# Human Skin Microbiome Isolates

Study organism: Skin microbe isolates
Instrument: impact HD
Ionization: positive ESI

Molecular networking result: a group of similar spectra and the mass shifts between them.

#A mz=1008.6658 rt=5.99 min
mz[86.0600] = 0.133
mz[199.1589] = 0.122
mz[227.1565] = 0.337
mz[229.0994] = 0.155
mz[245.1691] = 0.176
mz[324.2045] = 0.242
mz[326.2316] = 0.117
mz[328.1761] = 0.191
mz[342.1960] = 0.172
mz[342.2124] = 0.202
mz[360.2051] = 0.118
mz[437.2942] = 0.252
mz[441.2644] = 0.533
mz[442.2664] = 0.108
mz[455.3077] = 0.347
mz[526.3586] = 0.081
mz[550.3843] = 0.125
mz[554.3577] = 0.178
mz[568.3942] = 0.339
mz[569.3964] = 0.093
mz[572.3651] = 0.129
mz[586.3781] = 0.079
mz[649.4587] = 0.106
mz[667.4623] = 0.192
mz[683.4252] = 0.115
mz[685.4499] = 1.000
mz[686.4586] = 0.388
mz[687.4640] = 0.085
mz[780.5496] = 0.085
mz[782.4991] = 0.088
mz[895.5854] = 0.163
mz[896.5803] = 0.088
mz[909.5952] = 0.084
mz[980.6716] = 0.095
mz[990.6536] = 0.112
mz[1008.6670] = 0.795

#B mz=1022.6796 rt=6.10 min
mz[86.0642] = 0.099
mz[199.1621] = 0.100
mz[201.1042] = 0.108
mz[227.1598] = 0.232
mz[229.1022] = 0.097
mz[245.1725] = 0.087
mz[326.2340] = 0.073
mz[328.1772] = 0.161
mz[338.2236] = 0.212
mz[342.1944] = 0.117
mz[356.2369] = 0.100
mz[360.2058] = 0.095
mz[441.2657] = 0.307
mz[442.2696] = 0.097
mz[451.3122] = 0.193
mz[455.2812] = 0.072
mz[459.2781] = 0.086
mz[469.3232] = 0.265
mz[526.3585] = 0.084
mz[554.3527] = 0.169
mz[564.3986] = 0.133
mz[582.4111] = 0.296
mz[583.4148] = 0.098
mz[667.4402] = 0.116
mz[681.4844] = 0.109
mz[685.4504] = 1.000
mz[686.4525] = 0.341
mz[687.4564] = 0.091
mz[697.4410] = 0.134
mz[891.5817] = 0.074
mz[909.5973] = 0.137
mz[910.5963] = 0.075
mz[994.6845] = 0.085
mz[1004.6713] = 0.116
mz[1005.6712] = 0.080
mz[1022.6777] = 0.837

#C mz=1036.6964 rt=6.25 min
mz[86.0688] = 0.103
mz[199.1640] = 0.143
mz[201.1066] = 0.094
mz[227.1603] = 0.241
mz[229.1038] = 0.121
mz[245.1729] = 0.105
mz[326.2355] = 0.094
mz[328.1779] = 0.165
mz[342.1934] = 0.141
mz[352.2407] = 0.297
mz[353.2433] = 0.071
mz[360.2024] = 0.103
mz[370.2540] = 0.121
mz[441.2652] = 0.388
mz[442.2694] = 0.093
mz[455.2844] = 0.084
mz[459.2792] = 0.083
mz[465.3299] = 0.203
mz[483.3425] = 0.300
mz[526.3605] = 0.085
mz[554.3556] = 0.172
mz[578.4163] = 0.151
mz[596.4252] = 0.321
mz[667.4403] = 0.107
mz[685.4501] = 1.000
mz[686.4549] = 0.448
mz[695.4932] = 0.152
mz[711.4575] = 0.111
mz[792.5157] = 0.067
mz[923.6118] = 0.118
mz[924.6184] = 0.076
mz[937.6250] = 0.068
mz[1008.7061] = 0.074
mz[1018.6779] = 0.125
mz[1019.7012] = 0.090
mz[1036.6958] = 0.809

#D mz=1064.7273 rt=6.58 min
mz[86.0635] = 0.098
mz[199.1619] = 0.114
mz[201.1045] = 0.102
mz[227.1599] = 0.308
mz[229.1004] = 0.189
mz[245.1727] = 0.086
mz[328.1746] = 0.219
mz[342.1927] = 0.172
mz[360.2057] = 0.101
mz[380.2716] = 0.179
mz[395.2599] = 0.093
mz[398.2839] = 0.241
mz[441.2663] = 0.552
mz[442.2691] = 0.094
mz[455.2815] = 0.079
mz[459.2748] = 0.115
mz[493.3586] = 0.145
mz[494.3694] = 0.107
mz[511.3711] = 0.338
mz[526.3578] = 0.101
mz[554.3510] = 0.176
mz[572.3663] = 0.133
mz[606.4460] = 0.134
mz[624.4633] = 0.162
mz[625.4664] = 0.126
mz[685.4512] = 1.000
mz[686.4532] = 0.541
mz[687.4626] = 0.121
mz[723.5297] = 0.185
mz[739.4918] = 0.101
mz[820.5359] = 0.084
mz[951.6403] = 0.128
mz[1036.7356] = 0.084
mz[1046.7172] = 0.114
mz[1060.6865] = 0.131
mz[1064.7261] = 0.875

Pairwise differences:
C = B +CH2 (14.0168)
B = A +CH2 (14.0138)
D = B +C3H6 (42.0477)

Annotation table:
B: Tentative: Surfactin B (C52H91N7O13, [M+H]+), CC(C)CCCCCCCCC1CC(=O)NC(CCC(=O)O)C(=O)NC(CC(C)C)C(=O)NC(CC(C)C)C(=O)NC(C(C)C)C(=O)NC(CC(=O)O)C(=O)NC(CC(C)C)C(=O)NC(CC(C)C)C(=O)O1, or a close isomer. Branching and double-bond position are not determined by this spectrum.
C: Best ion formula, uncertain: C53H94N7O13+. This ion alone may not settle the call.
A: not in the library; C51H89N7O13 as [M+H]+, related to B by -CH2. Likely change: one CH2 fewer (demethylated form or lower homolog).
D: B +C3H6, so C55H97N7O13 as [M+H]+; structure inferred from the neighbour only. Likely change: C3H6 more (longer chain).
